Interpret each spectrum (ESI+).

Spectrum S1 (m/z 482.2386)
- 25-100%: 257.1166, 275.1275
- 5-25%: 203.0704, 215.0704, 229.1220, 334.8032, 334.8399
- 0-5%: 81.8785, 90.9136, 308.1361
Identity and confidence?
Composition C24H36NO9+; not identified further. Retention time: 5.6 min.
Peak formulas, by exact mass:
- 203.0704: C12H11O3+
- 215.0704: C13H11O3+
- 229.1220: C15H17O2+
- 257.1166: C16H17O3+
- 275.1275: C16H19O4+

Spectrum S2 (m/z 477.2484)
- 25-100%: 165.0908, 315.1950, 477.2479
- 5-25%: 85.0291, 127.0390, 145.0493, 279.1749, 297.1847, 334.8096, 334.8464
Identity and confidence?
Composition C26H37O8+; not identified further. Retention time: 5.6 min.
Peak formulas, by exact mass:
- 85.0291: C4H5O2+
- 127.0390: C6H7O3+
- 145.0493: C6H9O4+
- 165.0908: C10H13O2+
- 279.1749: C20H23O+ (C6H14O7 lost)
- 297.1847: C20H25O2+ (C6H12O6 lost)
- 315.1950: C20H27O3+ (C6H10O5 lost)
- 477.2479: C26H37O8+ precursor

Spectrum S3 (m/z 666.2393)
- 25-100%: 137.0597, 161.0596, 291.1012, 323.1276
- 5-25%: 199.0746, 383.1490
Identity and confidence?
C31H40NO15+; most likely C31H36O15 as [M+NH4]+. No structure assigned. Likely class: 2-arylbenzofuran flavonoids. Retention time: 5.7 min.
Peak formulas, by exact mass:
- 137.0597: C8H9O2+
- 161.0596: C10H9O2+
- 199.0746: C13H11O2+
- 291.1012: C19H15O3+
- 323.1276: C20H19O4+
- 383.1490: C22H23O6+
Structure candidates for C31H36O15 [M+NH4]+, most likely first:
- COc1cc(C2Oc3c(OC)cc(C=CCOC4OC(COC(=O)CC(=O)O)C(O)C(O)C4O)cc3C2COC(C)=O)ccc1O (in silico) (0.14)
- other (0.86)

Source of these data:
Organism: Satureja montana
Mass spectrometer: Orbitrap Fusion
Setting: botanical garden, adult live plants
Material: leaf
Dataset: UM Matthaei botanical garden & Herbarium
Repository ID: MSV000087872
